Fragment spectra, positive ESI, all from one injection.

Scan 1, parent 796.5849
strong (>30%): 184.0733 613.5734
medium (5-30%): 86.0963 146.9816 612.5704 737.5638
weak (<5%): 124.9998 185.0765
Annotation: Likely formula C45H82NO8P ([M+H]+, ion C45H83NO8P+). Likely class: Glycerophospholipids. (p = 0.96). RT = 29.7 min

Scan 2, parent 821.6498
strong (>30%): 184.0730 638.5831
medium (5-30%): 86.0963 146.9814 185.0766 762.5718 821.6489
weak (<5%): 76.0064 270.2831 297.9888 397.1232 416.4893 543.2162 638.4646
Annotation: The ion is C46H91N2NaO6P+. (p = 0.97). RT = 30.2 min

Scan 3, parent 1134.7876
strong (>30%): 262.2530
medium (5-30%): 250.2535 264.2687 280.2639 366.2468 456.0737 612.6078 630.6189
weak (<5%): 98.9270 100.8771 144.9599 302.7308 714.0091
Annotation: Likely formula C60H111NO18 ([M+H]+, ion C60H112NO18+). Likely class: Sphingolipids. (p = 0.97). RT = 30.0 min.
Candidates for C60H111NO18 [M+H]+, with the chance of each: CCCCCCCCCC=CCCC=CC(O)C(COC1OC(CO)C(OC2OC(CO)C(OC3OC(CO)C(O)C(O)C3O)C(O)C2O)C(O)C1O)NC(=O)CCCCCCCCCCCCCCCCCCCCCCC (43%) | iGb3Cer d18:1/24:1, CCCCCCCCC=CCCCCCCCCCCCCCC(=O)NC(COC1OC(CO)C(OC2OC(CO)C(O)C(OC3OC(CO)C(O)C(O)C3O)C2O)C(O)C1O)C(O)C=CCCCCCCCCCCCCC (13%) | not listed (44%)

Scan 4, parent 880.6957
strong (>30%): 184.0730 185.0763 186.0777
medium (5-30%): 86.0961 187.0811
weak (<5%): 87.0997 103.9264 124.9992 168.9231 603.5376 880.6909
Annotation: No confident match or formula. RT = 29.9 min

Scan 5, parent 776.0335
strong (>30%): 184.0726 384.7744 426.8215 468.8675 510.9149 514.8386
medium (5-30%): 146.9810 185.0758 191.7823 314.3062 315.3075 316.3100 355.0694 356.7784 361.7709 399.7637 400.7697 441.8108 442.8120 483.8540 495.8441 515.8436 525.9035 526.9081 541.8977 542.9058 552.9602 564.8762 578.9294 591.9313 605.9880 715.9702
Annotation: Unassigned. RT = 30.2 min

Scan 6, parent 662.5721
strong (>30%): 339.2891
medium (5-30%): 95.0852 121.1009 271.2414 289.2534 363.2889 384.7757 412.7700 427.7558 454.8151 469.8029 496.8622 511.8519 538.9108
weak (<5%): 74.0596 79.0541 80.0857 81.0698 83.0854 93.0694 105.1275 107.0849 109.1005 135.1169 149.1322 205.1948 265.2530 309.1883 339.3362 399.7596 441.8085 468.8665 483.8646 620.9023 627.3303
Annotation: Likely formula C41H72O5 ([M+NH4]+, ion C41H76NO5+). Likely class: Glycerolipids. (p = 0.97). RT = 29.9 min

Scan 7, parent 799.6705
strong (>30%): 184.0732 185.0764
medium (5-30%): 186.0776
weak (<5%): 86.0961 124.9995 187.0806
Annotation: Fragments are those of a sphingomyelin. Mass fits SM 41:2;O2, C46H91N2O6P, as [M+H]+. RT = 29.8 min

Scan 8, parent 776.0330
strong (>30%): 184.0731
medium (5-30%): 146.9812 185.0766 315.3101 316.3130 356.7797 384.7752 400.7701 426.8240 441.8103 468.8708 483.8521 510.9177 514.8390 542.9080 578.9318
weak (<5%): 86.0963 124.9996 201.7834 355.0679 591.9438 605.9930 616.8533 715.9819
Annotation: Not annotated. RT = 30.0 min

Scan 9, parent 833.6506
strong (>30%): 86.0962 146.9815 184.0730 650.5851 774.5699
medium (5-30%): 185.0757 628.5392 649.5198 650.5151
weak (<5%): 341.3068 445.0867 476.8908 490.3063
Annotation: The ion is C47H91N2NaO6P+. Likely class: Sphingolipids. (p = 0.99). RT = 30.0 min

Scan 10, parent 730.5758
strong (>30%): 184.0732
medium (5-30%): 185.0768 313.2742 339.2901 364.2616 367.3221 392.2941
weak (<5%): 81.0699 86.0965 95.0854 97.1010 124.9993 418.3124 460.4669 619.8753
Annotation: The ion is C41H81NO7P+. Likely class: Glycerophospholipids. (p = 0.91). RT = 30.1 min

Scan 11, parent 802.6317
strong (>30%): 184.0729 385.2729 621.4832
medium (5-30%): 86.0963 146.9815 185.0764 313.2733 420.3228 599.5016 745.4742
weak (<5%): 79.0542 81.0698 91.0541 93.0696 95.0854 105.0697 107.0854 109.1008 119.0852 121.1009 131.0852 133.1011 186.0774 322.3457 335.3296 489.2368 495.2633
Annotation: The ion is C45H89NO8P+. Likely class: Glycerophospholipids. (p = 0.98). RT = 29.6 min

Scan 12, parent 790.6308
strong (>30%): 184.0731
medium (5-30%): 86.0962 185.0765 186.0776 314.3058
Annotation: PC 36:0, C44H88NO8P, [M+H]+; phosphatidylcholine by its class-specific fragments. RT = 29.7 min

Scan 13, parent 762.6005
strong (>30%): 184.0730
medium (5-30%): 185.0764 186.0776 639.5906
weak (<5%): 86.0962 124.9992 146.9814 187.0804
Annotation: Likely formula C42H84NO8P ([M+H]+, ion C42H85NO8P+). Likely class: Glycerophospholipids. (p = 0.99). RT = 29.9 min

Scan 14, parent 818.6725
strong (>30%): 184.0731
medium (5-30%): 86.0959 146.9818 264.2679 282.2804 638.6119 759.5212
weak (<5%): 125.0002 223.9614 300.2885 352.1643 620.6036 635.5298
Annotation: No annotation. RT = 29.9 min

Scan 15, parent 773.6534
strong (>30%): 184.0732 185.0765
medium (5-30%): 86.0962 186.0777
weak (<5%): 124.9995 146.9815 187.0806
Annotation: Lipid SM 39:1;O2 (C44H89N2O6P, [M+H]+); chains and positions are not fixed. (p = 0.94). RT = 29.6 min

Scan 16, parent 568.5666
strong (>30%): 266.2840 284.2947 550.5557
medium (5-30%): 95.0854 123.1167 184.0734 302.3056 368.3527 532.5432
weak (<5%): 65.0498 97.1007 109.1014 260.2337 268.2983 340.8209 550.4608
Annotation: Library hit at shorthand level: Cer 36:0;O2 | C36H73NO3 | [M+H]+. Compound class: ceramide. RT = 29.6 min

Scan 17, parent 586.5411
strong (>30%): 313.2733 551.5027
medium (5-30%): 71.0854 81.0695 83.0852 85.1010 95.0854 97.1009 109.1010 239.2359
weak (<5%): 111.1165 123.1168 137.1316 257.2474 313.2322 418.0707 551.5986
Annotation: Lipid: DG 16:0_16:0 (C35H68O5, [M+NH4]+). RT = 30.2 min

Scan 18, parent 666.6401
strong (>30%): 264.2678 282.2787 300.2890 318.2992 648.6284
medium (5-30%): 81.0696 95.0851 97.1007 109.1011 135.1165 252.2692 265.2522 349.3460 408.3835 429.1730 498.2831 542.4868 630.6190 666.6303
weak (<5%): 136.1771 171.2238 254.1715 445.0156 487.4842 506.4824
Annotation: Likely formula C42H83NO4 ([M+H]+, ion C42H84NO4+). Likely class: Sphingolipids. (p = 0.99). RT = 30.1 min

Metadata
Species: Homo sapiens
Instrument: Orbitrap Eclipse
Sample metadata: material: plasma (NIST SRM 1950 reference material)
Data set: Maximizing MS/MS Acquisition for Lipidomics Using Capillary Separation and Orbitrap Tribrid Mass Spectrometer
